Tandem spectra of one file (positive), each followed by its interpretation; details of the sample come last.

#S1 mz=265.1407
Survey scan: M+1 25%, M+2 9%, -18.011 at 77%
41.0385/10 C3H5+
43.0176/7 C2H3O+
43.0545/15 C3H7+
44.0500/9
45.0324/10 C2H5O+
53.0373/14 C4H5+
55.0175/8 C3H3O+
55.0539/15 C4H7+
67.0536/36 C5H7+ (C10H14O4 lost)
69.0444/6
85.0637/6 C5H9O+ (C10H12O3 lost)
90.9478/7
92.0570/6
123.0801/19 C8H11O+ (C7H10O3 lost)
131.0473/8 C9H7O+ (C6H14O3 lost)
151.0749/100 C9H11O2+ (C6H10O2 lost)
164.0698/6
205.0837/6 C12H13O3+ (C3H8O lost)
The ion is C15H21O4+. (p = 0.98). Retention time: 517 s. Collision energy 20.
Possible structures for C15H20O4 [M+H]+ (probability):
Gamma-CEHC, Cc1c(O)cc2c(c1C)OC(C)(CCC(=O)O)CC2 0.18
Cc1cc(O)c(C)c2c1OC(C)(CCC(=O)O)CC2 0.09
not listed 0.73

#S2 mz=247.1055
43.0187/12
45.0321/7
53.0384/15 C4H5+ (C9H10N2O3 lost)
55.0171/42 C3H3O+ (C10H12N2O2 lost)
61.0113/7
69.0689/8 C5H9+ (C8H6N2O3 lost)
103.0532/8 C8H7+ (C5H8N2O3 lost)
115.0548/7
120.0787/23
127.0509/7
128.0486/7 C9H6N+ (C4H9NO3 lost)
129.0709/6
130.0634/100 C9H8N+ (C4H7NO3 lost)
131.0664/10
143.0855/6 C11H11+ (C2H4N2O3 lost)
151.0752/19 C9H11O2+ (C4H4N2O lost)
174.0539/6 C10H8NO2+ (C3H7NO lost)
231.0889/7
The ion is C13H15N2O3+. (p = 0.97). Retention time: 517 s. Collision energy 20.
Possible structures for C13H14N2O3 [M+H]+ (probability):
Indole-3-acetyl-L-alanine, CC(NC(=O)Cc1c[nH]c2ccccc12)C(=O)O 0.11
4-(1H-indol-3-ylmethylamino)-4-oxobutanoic acid, O=C(O)CCC(=O)NCc1c[nH]c2ccccc12 0.06
not listed 0.83

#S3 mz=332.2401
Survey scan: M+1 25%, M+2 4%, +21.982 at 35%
41.0387/33 C3H5+
43.0187/23
45.0336/18 C2H5O+
46.0686/18
55.0175/35 C3H3O+
60.0813/35 C3H10N+
67.0605/15
69.0694/21 C5H9+
85.0275/83 C4H5O2+
86.0322/14
88.0380/20 C3H6NO2+
97.0637/14 C6H9O+
145.0487/31 C6H9O4+ (C11H25NO lost)
159.0901/25
197.1251/21
201.1277/19
255.1581/18 C14H23O4+ (C3H11NO lost)
332.2409/100 C17H34NO5+ precursor
Level 3: CAR 10:0;O | C17H33NO5 | [M+H]+. Retention time: 517 s. Collision energy 20.

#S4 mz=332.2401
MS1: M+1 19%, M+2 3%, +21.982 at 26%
41.0384/22 C3H5+
43.0179/28 C2H3O+
46.0644/12 C2H8N+
55.0185/16
55.0548/13 C4H7+
57.0331/21 C3H5O+
57.0687/14 C4H9+
60.0803/71 C3H10N+
67.0543/32 C5H7+
69.0696/25 C5H9+
85.0279/85 C4H5O2+
144.1012/18 C7H14NO2+ (C10H20O3 lost)
147.0433/12 C9H7O2+ (C8H27NO3 lost)
147.1171/19
189.1311/12
210.1890/13
255.1574/15 C14H23O4+ (C3H11NO lost)
332.2403/100 C17H34NO5+ precursor
Level 3: CAR 10:0;O | C17H33NO5 | [M+H]+. Retention time: 517 s. Collision energy 20.

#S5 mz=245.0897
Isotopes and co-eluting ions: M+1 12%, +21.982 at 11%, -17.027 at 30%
53.0385/5 C4H5+ (C9H8N2O3 lost)
55.0170/6 C3H3O+ (C10H10N2O2 lost)
115.0534/68 C9H7+ (C4H6N2O3 lost)
116.0482/3
116.0584/5
130.0639/56 C9H8N+ (C4H5NO3 lost)
140.0498/4
141.0540/6 C7H9O3+ (C6H4N2 lost)
142.0641/15 C10H8N+ (C3H5NO3 lost)
170.0586/100 C11H8NO+ (C2H5NO2 lost)
171.0615/16
172.0752/4
C13H13N2O3+; most likely C13H12N2O3 as [M+H]+. No structure assigned. Class: Carboxylic acids and derivatives. (p = 0.94). Retention time: 516 s. Collision energy 20.
Possible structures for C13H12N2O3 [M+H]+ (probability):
Indolyl-3-acryloylglycine, O=C(O)CNC(=O)C=Cc1c[nH]c2ccccc12 0.30
2-[3-(1H-indol-2-yl)prop-2-enoylamino]acetic acid, O=C(O)CNC(=O)C=Cc1cc2ccccc2[nH]1 0.18
not listed 0.52

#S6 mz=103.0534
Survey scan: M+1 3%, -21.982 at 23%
50.0144/69 C4H2+•
51.0226/100 C4H3+ (C4H4 lost)
53.0381/73 C4H5+ (C4H2 lost)
54.0408/8
55.0165/10
62.0136/13
77.0381/12 C6H5+ (C2H2 lost)
91.0543/7
Tentative composition C8H7+. (p = 0.68). Retention time: 517 s. Collision energy 20.

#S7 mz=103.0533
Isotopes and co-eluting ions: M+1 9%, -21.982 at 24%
41.0386/21
45.0332/9
50.0162/37
51.0228/86 C4H3+ (C4H4 lost)
53.0388/100 C4H5+ (C4H2 lost)
54.0419/7
55.0170/13
77.0388/26 C6H5+ (C2H2 lost)
81.0324/11
The ion is C8H7+. May be an in-source fragment. (p = 0.97). Retention time: 517 s. Collision energy 20.

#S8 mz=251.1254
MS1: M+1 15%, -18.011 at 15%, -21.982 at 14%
41.0387/100 C3H5+
44.0484/26
46.0654/43
53.0384/54 C4H5+ (C10H14O4 lost)
55.0555/28
57.0327/44 C3H5O+ (C11H14O3 lost)
69.0349/26
69.0691/34 C5H9+ (C9H10O4 lost)
81.0693/23 C6H9+ (C8H10O4 lost)
85.0245/41
97.0083/19
109.0646/19 C7H9O+ (C7H10O3 lost)
163.0742/27 C10H11O2+ (C4H8O2 lost)
166.0753/26
174.1023/20 C12H14O+•
181.0851/20 C10H13O3+ (C4H6O lost)
204.0654/27
211.1399/23
The ion is C14H19O4+. (p = 0.98). Retention time: 516 s. Collision energy 20.

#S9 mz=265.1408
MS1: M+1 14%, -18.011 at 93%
43.0171/18 C2H3O+
43.0544/11 C3H7+
51.0216/7 C4H3+
53.0390/6 C4H5+
55.0540/20 C4H7+
56.0583/7
57.0331/10 C3H5O+
59.0486/7 C3H7O+
67.0540/28 C5H7+ (C10H14O4 lost)
73.0298/6
81.0675/6
105.0684/7 C8H9+ (C7H12O4 lost)
107.0477/9 C7H7O+ (C8H14O3 lost)
123.0786/7 C8H11O+ (C7H10O3 lost)
151.0738/100 C9H11O2+ (C6H10O2 lost)
152.0768/12
219.1328/7
247.1282/13
The ion is C15H21O4+. (p = 1.00). Retention time: 516 s. Collision energy 20.
Possible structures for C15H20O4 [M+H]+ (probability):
Gamma-CEHC, Cc1c(O)cc2c(c1C)OC(C)(CCC(=O)O)CC2 0.31
Cc1cc(O)c(C)c2c1OC(C)(CCC(=O)O)CC2 0.10
not listed 0.59

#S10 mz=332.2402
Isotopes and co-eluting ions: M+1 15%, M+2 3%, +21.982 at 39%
43.0188/17
44.0514/20
46.9941/15
55.0536/26 C4H7+
57.0369/32
60.0805/50 C3H10N+
62.0597/15 C2H8NO+
85.0275/71 C4H5O2+
117.0694/20 C9H9+
145.0485/40 C6H9O4+ (C11H25NO lost)
145.0657/14
153.1250/15
159.1189/15
178.0943/14
198.1393/15 C15H18+•
255.1572/15 C14H23O4+ (C3H11NO lost)
314.1383/14
332.2413/100 C17H34NO5+ precursor
CAR 10:0;O, C17H33NO5, [M+H]+; acylcarnitine by its class-specific fragments. Retention time: 516 s. Collision energy 20.

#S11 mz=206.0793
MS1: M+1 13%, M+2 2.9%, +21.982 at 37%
45.0336/6 C2H5O+ (C9H7NO2 lost)
51.0227/19 C4H3+ (C7H9NO3 lost)
53.0025/5 C3HO+ (C8H11NO2 lost)
53.0384/95 C4H5+ (C7H7NO3 lost)
55.0170/15 C3H3O+ (C8H9NO2 lost)
55.0252/5
55.0534/11 C4H7+ (C7H5NO3 lost)
77.0380/15 C6H5+ (C5H7NO3 lost)
77.0595/7
93.0689/7 C7H9+ (C4H3NO3 lost)
103.0532/53 C8H7+ (C3H5NO3 lost)
104.0569/8
131.0480/100 C9H7O+ (C2H5NO2 lost)
132.0513/10
133.0751/6
143.0500/6
145.0627/6
175.0757/6
The ion is C11H12NO3+. (p = 0.99). Retention time: 515 s. Collision energy 20.

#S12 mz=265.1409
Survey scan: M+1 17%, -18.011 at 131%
41.0379/13 C3H5+
43.0182/13 C2H3O+
43.0547/15 C3H7+
53.0386/11 C4H5+
55.0182/9 C3H3O+
55.0543/14 C4H7+
57.0320/5
67.0527/15
69.0326/6 C4H5O+ (C11H16O3 lost)
84.0463/6
108.0569/5
122.1006/5
123.0800/12 C8H11O+ (C7H10O3 lost)
131.0475/7 C9H7O+ (C6H14O3 lost)
148.0512/6
151.0738/100 C9H11O2+ (C6H10O2 lost)
152.0765/11
229.1240/6
The ion is C15H21O4+. (p = 0.99). Retention time: 517 s. Collision energy 20.
Possible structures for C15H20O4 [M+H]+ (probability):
Gamma-CEHC, Cc1c(O)cc2c(c1C)OC(C)(CCC(=O)O)CC2 0.31
Cc1cc(O)c(C)c2c1OC(C)(CCC(=O)O)CC2 0.06
not listed 0.63

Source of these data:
Organism: Homo sapiens
Acquired on: Bruker TIMS tof MS
Study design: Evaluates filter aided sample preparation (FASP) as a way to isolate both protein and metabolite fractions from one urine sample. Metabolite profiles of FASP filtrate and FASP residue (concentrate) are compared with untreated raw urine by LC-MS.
Preparation in this study: Urine centrifuged, passed through 10 kDa FASP membrane (filtrate and residue collected) or left untreated, water-diluted; reversed-phase C18 LC, Bruker timsTOF/QTOF, positive mode, auto-MS/MS.
Material: urine
Extract: FASP residue (concentrate)
Sample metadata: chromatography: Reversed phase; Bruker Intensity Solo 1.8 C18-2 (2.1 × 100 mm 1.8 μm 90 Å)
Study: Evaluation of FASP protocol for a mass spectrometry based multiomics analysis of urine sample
